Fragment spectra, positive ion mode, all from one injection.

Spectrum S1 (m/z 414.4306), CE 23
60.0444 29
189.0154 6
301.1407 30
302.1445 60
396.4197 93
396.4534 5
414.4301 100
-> Ion formula C26H56NO2+; adduct and structure open. RT = 5.9 min.
Peak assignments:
m/z 414.4301 precursor
m/z 396.4197 C26H54NO+
m/z 60.0444 C2H6NO+
Candidates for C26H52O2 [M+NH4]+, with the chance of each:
hexacosanoate, CCCCCCCCCCCCCCCCCCCCCCCCCC(=O)O: 18%
something else: 82%

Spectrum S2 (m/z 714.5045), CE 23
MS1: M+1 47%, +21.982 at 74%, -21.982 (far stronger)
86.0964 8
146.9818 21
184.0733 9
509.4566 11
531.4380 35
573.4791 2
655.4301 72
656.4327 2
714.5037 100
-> C37H74NNaO8P+; most likely C37H74NO8P as [M+Na]+. No structure assigned. Likely class: Glycerophospholipids. RT = 6.6 min.
Peak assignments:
m/z 714.5037 precursor
m/z 655.4301 C34H65NaO8P+
m/z 531.4380 C32H60NaO4+
m/z 509.4566 C32H61O4+
m/z 146.9818 C2H5NaO4P+
m/z 86.0964 C5H12N+

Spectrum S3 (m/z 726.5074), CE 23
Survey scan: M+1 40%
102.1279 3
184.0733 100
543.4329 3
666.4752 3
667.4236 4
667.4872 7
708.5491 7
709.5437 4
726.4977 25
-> Lipid: PC 32:4 (C40H72NO8P, [M+H]+). RT = 6.4 min.
Peak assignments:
m/z 184.0733 C5H15NO4P+

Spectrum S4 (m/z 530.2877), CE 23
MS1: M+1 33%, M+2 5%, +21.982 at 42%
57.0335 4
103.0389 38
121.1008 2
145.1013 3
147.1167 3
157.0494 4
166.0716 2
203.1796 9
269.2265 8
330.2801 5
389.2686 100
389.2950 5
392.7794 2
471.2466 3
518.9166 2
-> Ion formula C26H45NO8P+; adduct and structure open. RT = 4.4 min.
Peak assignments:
m/z 389.2686 C24H37O4+
m/z 269.2265 C20H29+
m/z 203.1796 C15H23+
m/z 103.0389 C4H7O3+
m/z 57.0335 C3H5O+

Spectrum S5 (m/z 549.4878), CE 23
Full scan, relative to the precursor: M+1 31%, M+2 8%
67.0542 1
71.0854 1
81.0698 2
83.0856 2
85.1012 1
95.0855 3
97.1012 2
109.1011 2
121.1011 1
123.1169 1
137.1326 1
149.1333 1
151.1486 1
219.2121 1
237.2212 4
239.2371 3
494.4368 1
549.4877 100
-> C35H65O4+; most likely C35H66O5 as [M+H-H2O]+. No structure assigned. Likely class: Glycerolipids. RT = 6.3 min.
Peak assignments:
m/z 549.4877 precursor
m/z 239.2371 C16H31O+
m/z 237.2212 C16H29O+
m/z 151.1486 C11H19+
m/z 149.1333 C11H17+
m/z 137.1326 C10H17+
m/z 123.1169 C9H15+
m/z 121.1011 C9H13+
m/z 109.1011 C8H13+
m/z 97.1012 C7H13+
m/z 95.0855 C7H11+
m/z 85.1012 C6H13+
m/z 83.0856 C6H11+
m/z 81.0698 C6H9+
m/z 71.0854 C5H11+
m/z 67.0542 C5H7+

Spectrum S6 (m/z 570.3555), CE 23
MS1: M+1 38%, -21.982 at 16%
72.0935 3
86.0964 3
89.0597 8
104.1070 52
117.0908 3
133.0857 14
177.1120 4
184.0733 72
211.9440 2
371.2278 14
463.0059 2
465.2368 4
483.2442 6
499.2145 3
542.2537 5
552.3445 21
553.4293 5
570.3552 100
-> Level 3: LPC 22:5 | C30H52NO7P | [M+H]+. RT = 4.7 min.
Peak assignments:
m/z 570.3552 precursor
m/z 552.3445 C30H51NO6P+
m/z 184.0733 C5H15NO4P+
m/z 104.1070 C5H14NO+

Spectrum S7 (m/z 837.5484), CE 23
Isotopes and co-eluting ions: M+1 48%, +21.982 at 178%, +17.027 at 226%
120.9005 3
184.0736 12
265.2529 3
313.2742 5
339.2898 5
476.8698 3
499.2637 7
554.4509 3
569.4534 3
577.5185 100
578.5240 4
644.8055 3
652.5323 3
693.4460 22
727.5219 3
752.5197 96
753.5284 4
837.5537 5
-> C43H82O13P+; most likely C43H81O13P as [M+H]+. No structure assigned. Likely class: Glycerophospholipids. RT = 6.6 min.
Peak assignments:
m/z 837.5537 precursor
m/z 753.5284 C39H78O11P+
m/z 577.5185 C37H69O4+
m/z 339.2898 C21H39O3+
m/z 313.2742 C19H37O3+
m/z 184.0736 C9H12O4+•

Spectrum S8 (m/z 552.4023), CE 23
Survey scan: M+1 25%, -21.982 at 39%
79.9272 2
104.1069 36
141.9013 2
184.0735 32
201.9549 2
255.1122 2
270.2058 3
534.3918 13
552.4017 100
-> Lipid: LPC 20:0 (C28H58NO7P, [M+H]+). Branching and the place of the chain on the backbone are not determined. RT = 5.5 min.
Peak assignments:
m/z 552.4017 precursor
m/z 534.3918 C28H57NO6P+
m/z 270.2058 C15H28NO3+
m/z 184.0735 C5H15NO4P+
m/z 104.1069 C5H14NO+

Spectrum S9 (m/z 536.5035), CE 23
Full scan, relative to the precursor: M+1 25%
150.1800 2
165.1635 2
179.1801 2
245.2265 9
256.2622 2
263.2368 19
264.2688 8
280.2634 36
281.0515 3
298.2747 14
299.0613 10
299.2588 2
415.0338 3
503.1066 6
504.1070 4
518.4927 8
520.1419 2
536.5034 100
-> Ion formula C34H66NO3+; adduct and structure open. RT = 6.6 min.
Peak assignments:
m/z 536.5034 precursor
m/z 518.4927 C34H64NO2+
m/z 299.2588 C18H35O3+
m/z 298.2747 C18H36NO2+
m/z 280.2634 C18H34NO+
m/z 264.2688 C18H34N+
m/z 263.2368 C18H31O+
m/z 245.2265 C18H29+
m/z 179.1801 C13H23+
m/z 165.1635 C12H21+

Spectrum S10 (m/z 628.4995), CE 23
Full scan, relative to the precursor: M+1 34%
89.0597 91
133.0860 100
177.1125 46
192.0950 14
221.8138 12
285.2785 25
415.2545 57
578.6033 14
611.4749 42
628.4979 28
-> C32H70NO10+; most likely C32H66O10 as [M+NH4]+. No structure assigned. RT = 5.0 min.
Peak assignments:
m/z 628.4979 precursor
m/z 415.2545 C18H39O10+
m/z 285.2785 C18H37O2+
m/z 177.1125 C8H17O4+
m/z 133.0860 C6H13O3+
m/z 89.0597 C4H9O2+
Candidates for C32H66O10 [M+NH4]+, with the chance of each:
CCCCCCCCCCCCCCOCCOCCOCCOCCOCCOCCOCCOCCOCCO: 47%
something else: 53%

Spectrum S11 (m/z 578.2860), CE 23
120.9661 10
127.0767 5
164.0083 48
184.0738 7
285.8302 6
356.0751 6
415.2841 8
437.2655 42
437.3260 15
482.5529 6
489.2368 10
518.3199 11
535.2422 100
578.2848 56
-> Ion formula C28H46NNaO8P+; adduct and structure open. Likely class: Glycerophospholipids. RT = 4.6 min.
Peak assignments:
m/z 578.2848 precursor
m/z 535.2422 C26H41NaO8P+
m/z 489.2368 C25H39NaO6P+
m/z 437.3260 C26H45O5+
m/z 437.2655 C26H38NaO4+
m/z 415.2841 C26H39O4+
m/z 164.0083 C2H8NNaO4P+

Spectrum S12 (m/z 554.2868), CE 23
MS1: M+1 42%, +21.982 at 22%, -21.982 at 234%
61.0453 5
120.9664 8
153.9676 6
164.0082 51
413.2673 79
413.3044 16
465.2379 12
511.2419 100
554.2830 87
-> C26H46NNaO8P+; most likely C26H46NO8P as [M+Na]+. No structure assigned. RT = 4.7 min.
Peak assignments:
m/z 554.2830 precursor
m/z 511.2419 C24H41NaO8P+
m/z 465.2379 C23H39NaO6P+
m/z 164.0082 C2H8NNaO4P+

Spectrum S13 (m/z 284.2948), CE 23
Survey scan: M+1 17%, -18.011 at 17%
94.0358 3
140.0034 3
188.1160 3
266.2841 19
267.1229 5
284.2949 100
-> Ion formula C18H38NO+; adduct and structure open. RT = 3.6 min.
Peak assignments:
m/z 284.2949 precursor
m/z 266.2841 C18H36N+

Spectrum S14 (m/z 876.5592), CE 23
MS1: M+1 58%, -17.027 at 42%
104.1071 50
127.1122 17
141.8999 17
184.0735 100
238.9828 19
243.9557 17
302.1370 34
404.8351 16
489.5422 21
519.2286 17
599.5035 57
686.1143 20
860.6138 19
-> Ion formula C45H83NO13P+; adduct and structure open. Another ion of the same compound would help confirm this. RT = 6.4 min.
Peak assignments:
m/z 599.5035 C39H67O4+
m/z 302.1370 C10H25NO7P+
m/z 184.0735 C5H15NO4P+
m/z 127.1122 C8H15O+
m/z 104.1071 C5H14NO+

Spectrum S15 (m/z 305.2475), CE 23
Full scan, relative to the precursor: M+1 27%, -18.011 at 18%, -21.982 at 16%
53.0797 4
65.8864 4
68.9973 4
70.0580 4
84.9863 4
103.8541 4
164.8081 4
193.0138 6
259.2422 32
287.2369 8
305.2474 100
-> Ion formula C20H33O2+; adduct and structure open. RT = 5.0 min.
Peak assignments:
m/z 305.2474 precursor
m/z 287.2369 C20H31O+
m/z 259.2422 C19H31+
m/z 68.9973 C3HO2+
Candidates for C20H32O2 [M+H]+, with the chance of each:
8-Abietenic acid, CC(C)C1CCC2=C(CCC3C(C)(C(=O)O)CCCC23C)C1: 20%
8(14)-Abietenic acid, CC(C)C1C=C2CCC3C(C)(C(=O)O)CCCC3(C)C2CC1: 6%
CCC1(C)CCC2(C)C(CCC3C4(C)CCCC32OC4=O)C1: 4%
something else: 70%

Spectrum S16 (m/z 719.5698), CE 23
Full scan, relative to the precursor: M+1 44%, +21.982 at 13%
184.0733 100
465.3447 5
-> C39H80N2O7P+; most likely C39H79N2O7P as [M+H]+. No structure assigned. RT = 6.1 min.
Peak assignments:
m/z 465.3447 C23H50N2O5P+
m/z 184.0733 C5H15NO4P+

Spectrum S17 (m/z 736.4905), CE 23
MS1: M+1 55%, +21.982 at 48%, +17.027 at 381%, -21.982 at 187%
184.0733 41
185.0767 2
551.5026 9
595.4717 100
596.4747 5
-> Ion formula C41H71NO8P+; adduct and structure open. Likely class: Glycerophospholipids. RT = 6.6 min.
Peak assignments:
m/z 595.4717 C39H63O4+
m/z 551.5026 C35H67O4+
m/z 184.0733 C5H15NO4P+

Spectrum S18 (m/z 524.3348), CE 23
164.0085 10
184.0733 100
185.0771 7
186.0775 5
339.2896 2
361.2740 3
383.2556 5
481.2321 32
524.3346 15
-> C25H51NO8P+; most likely C25H50NO8P as [M+H]+. No structure assigned. Likely class: Glycerophospholipids. RT = 4.4 min.
Peak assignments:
m/z 524.3346 precursor
m/z 383.2556 C18H40O6P+
m/z 184.0733 C5H15NO4P+

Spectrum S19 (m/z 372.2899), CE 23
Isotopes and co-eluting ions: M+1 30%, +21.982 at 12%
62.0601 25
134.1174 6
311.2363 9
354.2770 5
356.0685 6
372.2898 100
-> [M+H]+ of NAE 22:6, C24H37NO2 (rule-based lipid annotation). The chain is known only by its carbons and double bonds. RT = 4.8 min.
Peak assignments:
m/z 372.2898 precursor
m/z 311.2363 C22H31O+
m/z 134.1174 C6H16NO2+
m/z 62.0601 C2H8NO+

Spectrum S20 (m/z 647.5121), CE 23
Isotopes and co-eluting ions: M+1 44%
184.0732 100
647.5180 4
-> SM 30:1;O2, C35H71N2O6P, [M+H]+; sphingomyelin by its class-specific fragments. RT = 6.0 min.
Peak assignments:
m/z 647.5180 precursor
m/z 184.0732 C5H15NO4P+

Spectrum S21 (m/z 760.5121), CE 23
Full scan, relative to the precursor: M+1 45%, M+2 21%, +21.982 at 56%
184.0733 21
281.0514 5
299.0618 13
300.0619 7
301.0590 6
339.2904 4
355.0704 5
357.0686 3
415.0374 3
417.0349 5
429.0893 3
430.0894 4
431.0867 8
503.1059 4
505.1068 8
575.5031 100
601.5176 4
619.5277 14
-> Fragments are those of a phosphatidylserine. Mass fits PS 34:2, C40H74NO10P, as [M+H]+. RT = 6.6 min.
Peak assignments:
m/z 619.5277 C39H71O5+
m/z 575.5031 C37H67O4+

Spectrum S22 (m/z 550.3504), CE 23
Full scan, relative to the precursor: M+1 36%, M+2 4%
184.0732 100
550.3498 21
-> Ion formula C27H53NO8P+; adduct and structure open. Likely class: Glycerophospholipids. RT = 4.8 min.
Peak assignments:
m/z 550.3498 precursor
m/z 184.0732 C5H15NO4P+
Candidates, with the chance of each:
CCCCCCCCC=CCCCCCCCC(=O)OCC(COP(=O)(O)OCC[N+](C)(C)C)OC=O as [M+H]+: 10%
CCCCCCCCC=CCCCCCCCC(=O)OC(COC=O)COP(=O)(O)OCC[N+](C)(C)C as [M]+: 7%
something else: 83%

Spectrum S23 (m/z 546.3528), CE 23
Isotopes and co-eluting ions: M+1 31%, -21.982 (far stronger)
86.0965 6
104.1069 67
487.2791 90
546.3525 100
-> Ion formula C26H54NNaO7P+; adduct and structure open. Likely class: Glycerophospholipids. RT = 5.1 min.
Peak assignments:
m/z 546.3525 precursor
m/z 487.2791 C23H45NaO7P+
m/z 104.1069 C5H14NO+
m/z 86.0965 C5H12N+

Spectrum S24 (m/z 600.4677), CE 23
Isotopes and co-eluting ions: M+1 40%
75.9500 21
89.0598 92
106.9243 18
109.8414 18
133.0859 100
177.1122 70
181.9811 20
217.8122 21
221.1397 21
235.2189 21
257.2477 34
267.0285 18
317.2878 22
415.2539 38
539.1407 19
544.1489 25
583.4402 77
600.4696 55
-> Polidocanol, CCCCCCCCCCCCOCCOCCOCCOCCOCCOCCOCCOCCOCCO or a close isomer (C30H62O10, [M+NH4]+). Likely class: Organooxygen compounds. RT = 4.4 min.
Peak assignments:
m/z 600.4696 precursor
m/z 583.4402 C30H63O10+
m/z 415.2539 C18H39O10+
m/z 257.2477 C16H33O2+
m/z 177.1122 C8H17O4+
m/z 133.0859 C6H13O3+
m/z 89.0598 C4H9O2+
Candidates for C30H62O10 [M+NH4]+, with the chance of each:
Polidocanol, CCCCCCCCCCCCOCCOCCOCCOCCOCCOCCOCCOCCOCCO: 47%
something else: 53%

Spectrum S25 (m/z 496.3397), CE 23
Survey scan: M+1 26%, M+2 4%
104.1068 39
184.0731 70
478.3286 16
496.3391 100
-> Ion formula C24H51NO7P+; adduct and structure open. Likely class: Glycerophospholipids. RT = 4.5 min.
Peak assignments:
m/z 496.3391 precursor
m/z 478.3286 C24H49NO6P+
m/z 184.0731 C5H15NO4P+
m/z 104.1068 C5H14NO+

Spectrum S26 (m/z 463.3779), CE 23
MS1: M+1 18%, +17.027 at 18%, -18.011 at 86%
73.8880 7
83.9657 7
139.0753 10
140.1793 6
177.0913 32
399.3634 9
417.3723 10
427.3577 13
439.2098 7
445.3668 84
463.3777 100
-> Tentative composition C29H51O4+. RT = 6.6 min.
Peak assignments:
m/z 463.3777 precursor
m/z 445.3668 C29H49O3+
m/z 427.3577 C29H47O2+
m/z 417.3723 C28H49O2+
m/z 177.0913 C11H13O2+
m/z 139.0753 C8H11O2+
Candidates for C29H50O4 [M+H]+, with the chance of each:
Alpha-Tocospiro A, CC(=O)C1(O)C(C)=C(C)C(=O)C12CCC(C)(CCCC(C)CCCC(C)CCCC(C)C)O2: 14%
6-henicosyl-2,4-dihydroxy-3-methylbenzoic acid, CCCCCCCCCCCCCCCCCCCCCc1cc(O)c(C)c(O)c1C(=O)O: 6%
CC1=C(CCC(C)(O)CCCC(C)CCCC(C)CCCC(C)C)C(=O)C2(C)OC2(C)C1=O: 6%
CC(=O)C12OC(C)(CCCC(C)CCCC(C)CCCC(C)C)CCC1(O)C(=O)C(C)=C2C: 5%
CC1=C(C)C(=O)C2(CCC(C)(O)CCCC(C)CCCC(C)CCCC(C)C)OC2(C)C1=O: 5%
something else: 64%

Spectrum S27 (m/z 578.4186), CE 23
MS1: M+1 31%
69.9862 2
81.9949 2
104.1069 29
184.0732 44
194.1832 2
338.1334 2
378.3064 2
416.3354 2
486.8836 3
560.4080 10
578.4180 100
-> LPC 22:1, C30H60NO7P, [M+H]+; lysophosphatidylcholine by its class-specific fragments. The chain is known only by its carbons and double bonds. RT = 5.6 min.
Peak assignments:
m/z 578.4180 precursor
m/z 560.4080 C30H59NO6P+
m/z 184.0732 C5H15NO4P+
m/z 104.1069 C5H14NO+

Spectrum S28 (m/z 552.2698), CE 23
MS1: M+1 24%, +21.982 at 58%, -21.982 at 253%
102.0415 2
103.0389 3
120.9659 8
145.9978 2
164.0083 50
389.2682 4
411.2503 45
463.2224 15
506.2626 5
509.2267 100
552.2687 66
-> C26H44NNaO8P+; most likely C26H44NO8P as [M+Na]+. No structure assigned. Likely class: Glycerophospholipids. RT = 4.4 min.
Peak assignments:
m/z 552.2687 precursor
m/z 509.2267 C24H39NaO8P+
m/z 506.2626 C25H42NNaO6P+
m/z 463.2224 C23H37NaO6P+
m/z 411.2503 C24H36NaO4+
m/z 164.0083 C2H8NNaO4P+
Candidates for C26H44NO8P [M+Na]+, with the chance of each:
CCCCCC=CCC=CCC=CCC=CCCCC(=O)OC(COC=O)COP(=O)(O)OCCN (in silico): 14%
CCCCCC=CCC=CCC=CCC=CCCCC(=O)OCC(COP(=O)(O)OCCN)OC=O (in silico): 6%
something else: 80%

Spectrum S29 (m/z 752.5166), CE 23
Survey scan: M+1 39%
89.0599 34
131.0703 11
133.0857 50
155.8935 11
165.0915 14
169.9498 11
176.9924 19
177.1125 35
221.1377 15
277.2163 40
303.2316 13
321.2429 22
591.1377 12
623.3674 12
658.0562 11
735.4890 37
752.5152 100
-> C38H74NO13+; most likely C38H70O13 as [M+NH4]+. No structure assigned. RT = 3.1 min.
Peak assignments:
m/z 752.5152 precursor
m/z 735.4890 C38H71O13+
m/z 321.2429 C20H33O3+
m/z 303.2316 C20H31O2+
m/z 277.2163 C18H29O2+
m/z 221.1377 C10H21O5+
m/z 177.1125 C8H17O4+
m/z 165.0915 C10H13O2+
m/z 133.0857 C6H13O3+
m/z 131.0703 C6H11O3+
m/z 89.0599 C4H9O2+
Candidates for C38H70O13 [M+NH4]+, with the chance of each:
CC(C)(C)CC(C)(C)c1ccc(OCCOCCOCCOCCOCCOCCOCCOCCOCCOCCOCCOCCO)cc1: 43%
CCCCCCCCc1ccc(OCCOCCOCCOCCOCCOCCOCCOCCOCCOCCOCCOCCO)cc1: 32%
something else: 25%

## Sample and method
Species: Homo sapiens
Acquired on: Thermo Orbitrap Exploris 240
Material: cultured fibroblast cells
Treatment: mock infection
Strain: HFF-hTERT fibroblasts
Time: 24 hours post infection
Run details: infection status: Uninfected
Project: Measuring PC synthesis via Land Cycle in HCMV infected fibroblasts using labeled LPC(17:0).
